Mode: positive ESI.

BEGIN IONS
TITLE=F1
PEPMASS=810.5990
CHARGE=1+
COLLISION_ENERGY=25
86.0969 4 C5H12N+
184.0728 100 C5H15NO4P+
810.5995 6 precursor
END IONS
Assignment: PC 38:4, C46H84NO8P, [M+H]+; phosphatidylcholine by its class-specific fragments. It comes off at 14.1 min.

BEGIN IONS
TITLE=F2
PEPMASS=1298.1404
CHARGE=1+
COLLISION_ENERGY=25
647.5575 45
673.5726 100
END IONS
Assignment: Unassigned. It comes off at 14.1 min.

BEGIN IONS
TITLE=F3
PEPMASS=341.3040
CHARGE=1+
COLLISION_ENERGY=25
81.0703 9 C6H9+
83.0857 6 C6H11+
85.1015 10 C6H13+
95.0859 12 C7H11+
97.1014 9 C7H13+
109.1015 8 C8H13+
123.1167 5 C9H15+
285.2775 6
301.2358 6
341.3041 100 precursor
END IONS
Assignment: Ion formula C21H41O3+; adduct and structure open. (p = 1.00). It comes off at 14.1 min.

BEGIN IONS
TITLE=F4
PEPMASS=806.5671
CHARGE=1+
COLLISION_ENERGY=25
86.0968 4
184.0728 100 C5H15NO4P+
806.5686 6 precursor
END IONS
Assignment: Level 3: PC 38:6 | C46H80NO8P | [M+H]+. It comes off at 14.1 min.

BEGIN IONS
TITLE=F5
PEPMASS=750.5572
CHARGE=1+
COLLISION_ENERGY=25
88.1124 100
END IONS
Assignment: Unknown. It comes off at 14.1 min.

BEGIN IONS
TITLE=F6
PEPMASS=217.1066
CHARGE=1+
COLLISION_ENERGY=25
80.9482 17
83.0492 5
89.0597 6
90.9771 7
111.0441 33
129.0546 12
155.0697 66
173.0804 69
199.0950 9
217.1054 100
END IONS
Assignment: No annotation. It comes off at 14.1 min.

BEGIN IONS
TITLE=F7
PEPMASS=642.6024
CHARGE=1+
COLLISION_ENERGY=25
81.0704 5 C6H9+
85.1015 5 C6H13+
95.0858 5 C7H11+
97.1014 4
109.1015 3
267.2681 4
301.2139 3
341.3039 100
607.5651 65 C39H75O4+ (loss of H2O + NH3)
END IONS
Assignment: Level 3: DG 18:0_18:0 | C39H76O5 | [M+NH4]+. The spectrum gives chain length, not branching or attachment site. It comes off at 14.1 min.

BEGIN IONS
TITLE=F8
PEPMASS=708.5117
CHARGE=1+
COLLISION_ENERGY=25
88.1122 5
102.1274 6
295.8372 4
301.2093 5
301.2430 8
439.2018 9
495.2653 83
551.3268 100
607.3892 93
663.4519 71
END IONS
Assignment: No annotation. It comes off at 14.1 min.

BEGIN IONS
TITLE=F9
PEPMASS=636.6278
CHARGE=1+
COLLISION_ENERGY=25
252.2679 9
264.2677 100
268.2988 16
269.3021 17
270.3047 7
282.2775 11
337.2728 28 C21H37O3+
339.2878 34
601.5156 33
618.6391 32
END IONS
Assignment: Fragments are those of a ceramide. Mass fits Cer 18:1;O2/23:0, C41H81NO3, as [M+H]+. It comes off at 14.1 min.

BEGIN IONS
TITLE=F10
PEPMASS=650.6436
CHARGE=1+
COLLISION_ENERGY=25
252.2677 9
264.2675 100
282.2780 15
614.6206 4
632.6329 12 C42H82NO2+ (loss of H2O)
END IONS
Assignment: Level 3: Cer 18:1;O2/24:0 | C42H83NO3 | [M+H]+. It comes off at 14.1 min.

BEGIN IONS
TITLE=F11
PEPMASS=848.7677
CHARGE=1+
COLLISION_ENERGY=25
81.0704 8 C6H9+
83.0860 6 C6H11+
95.0858 9 C7H11+
109.1014 7 C8H13+
123.1167 6 C9H15+
184.0731 15
549.4868 20 C35H65O4+
551.5020 41 C35H67O4+
575.5020 100 C37H67O4+
577.5143 16
END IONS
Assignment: Lipid: TG 50:2 (C53H98O6, [M+NH4]+). Only the total of carbons and double bonds is known. It comes off at 14.1 min.

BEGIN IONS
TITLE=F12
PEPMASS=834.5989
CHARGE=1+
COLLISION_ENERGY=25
86.0967 4 C5H12N+
184.0730 100 C5H15NO4P+
834.5961 5 precursor
END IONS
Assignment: phosphatidylcholine; PC 40:6; C48H84NO8P; [M+H]+. It comes off at 14.1 min.

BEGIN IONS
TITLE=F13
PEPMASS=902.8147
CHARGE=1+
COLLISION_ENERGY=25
81.0702 8 C6H9+
83.0858 7 C6H11+
95.0860 13 C7H11+
265.2521 8 C18H33O+
575.5035 9 C37H67O4+
601.5185 20 C39H69O4+
602.5222 9
603.5334 100 C39H71O4+
604.5341 7
605.5507 19 C39H73O4+
END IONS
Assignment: Level 3: TG 54:3 | C57H104O6 | [M+NH4]+. It comes off at 14.2 min.

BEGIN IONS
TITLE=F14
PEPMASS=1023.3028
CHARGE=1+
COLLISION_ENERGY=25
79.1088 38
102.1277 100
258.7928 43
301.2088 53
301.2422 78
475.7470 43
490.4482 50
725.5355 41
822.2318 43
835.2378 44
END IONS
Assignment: No confident match or formula. It comes off at 14.2 min.

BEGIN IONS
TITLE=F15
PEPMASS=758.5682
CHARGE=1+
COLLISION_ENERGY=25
86.0968 4
184.0731 100 C5H15NO4P+
758.5713 5 precursor
END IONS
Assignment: Fragments are those of a phosphatidylcholine. Mass fits PC 34:2, C42H80NO8P, as [M+H]+. Sum composition; the individual chains are not resolved. It comes off at 14.2 min.

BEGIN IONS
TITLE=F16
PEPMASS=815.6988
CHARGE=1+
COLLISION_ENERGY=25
86.0969 4 C5H12N+
184.0730 100 C5H15NO4P+
END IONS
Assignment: SM 42:1;O2, C47H95N2O6P, [M+H]+; sphingomyelin by its class-specific fragments. Sum composition; the individual chains are not resolved. It comes off at 14.2 min.

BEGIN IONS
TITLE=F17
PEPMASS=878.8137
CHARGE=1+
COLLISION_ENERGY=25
81.0702 10 C6H9+
83.0861 9 C6H11+
95.0859 17 C7H11+
109.1012 10 C8H13+
123.1172 7 C9H15+
577.5171 90
578.5240 11
579.5326 100
604.5366 9
605.5491 68 C39H73O4+
END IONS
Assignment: [M+NH4]+ of TG 52:1, C55H104O6 (rule-based lipid annotation). It comes off at 14.2 min.

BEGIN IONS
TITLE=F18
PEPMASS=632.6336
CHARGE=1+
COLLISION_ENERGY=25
252.2680 10 C17H34N+
264.2679 100 C18H34N+
282.2784 15 C18H36NO+
614.6226 5 C42H80NO+ (loss of H2O)
632.6351 12 precursor
END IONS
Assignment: Cer 18:1;O2/24:0, C42H83NO3, [M+H-H2O]+; ceramide by its class-specific fragments. Double-bond positions are not determined. It comes off at 14.2 min.

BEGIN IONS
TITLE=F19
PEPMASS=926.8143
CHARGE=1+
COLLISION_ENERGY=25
81.0704 75 C6H9+
95.0857 100 C7H11+
301.2177 81 C20H29O2+
337.2740 70 C21H37O3+
577.5140 87
599.5051 59 C39H67O4+
605.5441 59
627.5351 74 C41H71O4+
629.5499 85 C41H73O4+
653.5488 61 C43H73O4+
END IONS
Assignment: Ion formula C59H108NO6+; adduct and structure open. (p = 1.00). It comes off at 14.2 min.

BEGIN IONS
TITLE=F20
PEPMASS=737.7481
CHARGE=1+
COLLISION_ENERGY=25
88.1124 100 C5H14N+
102.1279 10 C6H16N+
229.1737 4
264.2689 5 C18H34N+
632.6346 4
END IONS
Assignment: Formula C47H96N2O3 ([M+H]+), rings plus double bonds: 1. No structure assigned. It comes off at 14.2 min.

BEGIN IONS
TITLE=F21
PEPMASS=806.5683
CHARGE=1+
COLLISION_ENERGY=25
86.0968 4
184.0730 100 C5H15NO4P+
806.5616 4 precursor
END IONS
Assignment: [M+H]+ of PC 38:6, C46H80NO8P. (p = 0.96). It comes off at 14.2 min.

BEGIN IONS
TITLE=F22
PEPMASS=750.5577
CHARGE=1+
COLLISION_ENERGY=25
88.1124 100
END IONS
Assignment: Unknown. It comes off at 14.2 min.

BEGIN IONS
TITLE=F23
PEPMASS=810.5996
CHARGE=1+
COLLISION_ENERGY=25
86.0967 4 C5H12N+
124.9996 3
184.0730 100 C5H15NO4P+
810.6071 5 precursor
END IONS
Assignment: Lipid: PC 38:4 (C46H84NO8P, [M+H]+). It comes off at 14.2 min.

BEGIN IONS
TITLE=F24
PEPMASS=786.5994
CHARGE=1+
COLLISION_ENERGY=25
86.0967 4
184.0730 100 C5H15NO4P+
489.3940 6 C31H53O4+
599.5027 4
786.6005 6 precursor
END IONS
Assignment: Level 3: PC 36:2 | C44H84NO8P | [M+H]+. It comes off at 14.2 min.

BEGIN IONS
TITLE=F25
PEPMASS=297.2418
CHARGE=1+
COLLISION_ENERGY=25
81.0704 25 C6H9+
93.0703 17 C7H9+
95.0859 35 C7H11+
107.0857 14 C8H11+
109.1013 18 C8H13+
121.1011 18 C9H13+
135.1171 15 C10H15+
243.2103 21 C18H27+ (loss of 3 H2O)
261.2205 22
279.2314 100 C18H31O2+ (loss of H2O)
END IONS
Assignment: Ion formula C18H33O3+; adduct and structure open. (p = 1.00). It comes off at 14.2 min.

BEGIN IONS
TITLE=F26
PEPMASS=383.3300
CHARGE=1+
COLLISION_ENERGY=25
77.8892 1
81.0704 5 C6H9+
87.0602 1
95.0857 2 C7H11+
109.1012 2 C8H13+
110.9469 1
157.1015 1 C12H13+
247.2412 2
301.2395 3
383.3293 100 precursor
END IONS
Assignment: Ion formula C27H43O+; adduct and structure open. (p = 1.00). It comes off at 14.2 min.
Possible structures (probability): 3,5-cholestadien-7-one, CC(C)CCCC(C)C1CCC2C3C(=O)C=C4C=CCCC4(C)C3CCC12C as [M+H]+, p=48%; CC(C)CCCC(C)C1CCC2C3=CC=C4CC(=O)CCC4(C)C3CCC21C as [M+H]+, p=14%; 7-Oxocholesterol, CC(C)CCCC(C)C1CCC2C3C(=O)C=C4CC(O)CCC4(C)C3CCC12C as [M+H-H2O]+, p=7%; CC(C)CCCC(C)C1CCC2C3C(C=O)=C4C=CCCC4(C)C3CCC12C as [M+H]+, p=4%; other, p=27%

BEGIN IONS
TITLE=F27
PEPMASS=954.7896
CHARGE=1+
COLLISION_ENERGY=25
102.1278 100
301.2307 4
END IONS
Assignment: Not annotated. It comes off at 14.2 min.

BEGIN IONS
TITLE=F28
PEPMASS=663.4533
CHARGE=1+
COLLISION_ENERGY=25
439.2021 22 C26H32O4P+
495.2646 100 C30H40O4P+
551.3271 69 C34H48O4P+
607.3901 38 C38H56O4P+ (loss of C4H8)
663.4526 9 precursor
END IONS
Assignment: [M+H]+, C42H63O4P, CC(C)(C)c1ccc(OP(=O)(Oc2ccc(C(C)(C)C)cc2C(C)(C)C)Oc2ccc(C(C)(C)C)cc2C(C)(C)C)c(C(C)(C)C)c1, Tris(2,4-di-tert-butylphenyl)phosphate [level 2] Regioisomers cannot be ruled out by MS2. It comes off at 14.2 min.

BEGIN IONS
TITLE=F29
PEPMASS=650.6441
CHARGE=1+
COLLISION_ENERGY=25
252.2679 10
264.2678 100
282.2780 16
614.6191 4
632.6337 11 C42H82NO2+ (loss of H2O)
END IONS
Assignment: Head-group and chain ions give ceramide: Cer 18:1;O2/24:0, C42H83NO3, [M+H]+. Double-bond positions are not determined. It comes off at 14.2 min.

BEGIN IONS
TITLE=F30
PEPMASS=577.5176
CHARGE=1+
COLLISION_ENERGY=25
81.0702 14 C6H9+
83.0858 14 C6H11+
85.1015 6 C6H13+
95.0857 19 C7H11+
97.1013 10 C7H13+
109.1013 13 C8H13+
123.1167 7 C9H15+
239.2350 6
265.2520 8 C18H33O+
577.5167 100 precursor
END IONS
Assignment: Ion formula C37H69O4+; adduct and structure open. (p = 1.00). It comes off at 14.3 min.

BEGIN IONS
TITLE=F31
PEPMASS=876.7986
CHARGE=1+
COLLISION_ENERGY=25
81.0703 11 C6H9+
83.0860 9 C6H11+
95.0858 14 C7H11+
109.1014 10 C8H13+
265.2520 8 C18H33O+
575.5023 40 C37H67O4+
576.5050 8
577.5170 100
579.5317 46
603.5334 84 C39H71O4+
END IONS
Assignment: triacylglycerol; TG 52:2; C55H102O6; [M+NH4]+. Sum composition; the individual chains are not resolved. It comes off at 14.3 min.

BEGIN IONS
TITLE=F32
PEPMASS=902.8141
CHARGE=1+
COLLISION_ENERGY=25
81.0704 10 C6H9+
83.0859 7 C6H11+
95.0858 11 C7H11+
121.1013 7 C9H13+
265.2524 7 C18H33O+
575.4998 7
601.5198 16 C39H69O4+
602.5212 11
603.5336 100 C39H71O4+
605.5477 21
END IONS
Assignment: triacylglycerol; TG 54:3; C57H104O6; [M+NH4]+. Only the total of carbons and double bonds is known. It comes off at 14.3 min.

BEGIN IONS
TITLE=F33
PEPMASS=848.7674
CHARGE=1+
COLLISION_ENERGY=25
81.0703 7 C6H9+
95.0858 8 C7H11+
109.1013 5 C8H13+
184.0730 6
198.0891 6
239.2362 6
549.4860 20
551.5020 42 C35H67O4+
575.5019 100 C37H67O4+
577.5167 16
END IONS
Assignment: Level 3: TG 50:2 | C53H98O6 | [M+NH4]+. It comes off at 14.3 min.

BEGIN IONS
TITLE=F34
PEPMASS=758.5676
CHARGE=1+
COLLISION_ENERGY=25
86.0969 4
184.0730 100 C5H15NO4P+
758.5695 5 precursor
END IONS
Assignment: [M+H]+ of PC 34:2, C42H80NO8P. (p = 0.99). It comes off at 14.3 min.

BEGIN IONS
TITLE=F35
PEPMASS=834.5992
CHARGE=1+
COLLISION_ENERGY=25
86.0968 5 C5H12N+
184.0729 100 C5H15NO4P+
834.5939 9 precursor
END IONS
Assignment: phosphatidylcholine; PC 40:6; C48H84NO8P; [M+H]+. It comes off at 14.3 min.

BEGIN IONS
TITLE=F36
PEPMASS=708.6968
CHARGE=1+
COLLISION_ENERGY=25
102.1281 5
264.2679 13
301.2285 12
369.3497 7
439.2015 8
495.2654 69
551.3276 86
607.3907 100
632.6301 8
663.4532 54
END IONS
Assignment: Unassigned. It comes off at 14.3 min.

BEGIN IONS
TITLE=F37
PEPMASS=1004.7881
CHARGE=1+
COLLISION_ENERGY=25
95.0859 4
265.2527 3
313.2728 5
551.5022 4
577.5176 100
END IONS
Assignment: No annotation. It comes off at 14.3 min.

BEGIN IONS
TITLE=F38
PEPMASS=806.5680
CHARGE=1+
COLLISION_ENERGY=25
86.0968 4 C5H12N+
184.0730 100 C5H15NO4P+
806.5641 5 precursor
END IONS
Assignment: [M+H]+ of PC 38:6, C46H80NO8P. (p = 0.96). It comes off at 14.3 min.

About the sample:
Species: Mus musculus
Instrument: Thermo Q Exactive Plus Orbitrap
Material: liver
Genotype: wild type
Time: 3 h NAC
Treatment: 24 h fasting then N-acetylcysteine
Method: positive mode, reversed phase C18
This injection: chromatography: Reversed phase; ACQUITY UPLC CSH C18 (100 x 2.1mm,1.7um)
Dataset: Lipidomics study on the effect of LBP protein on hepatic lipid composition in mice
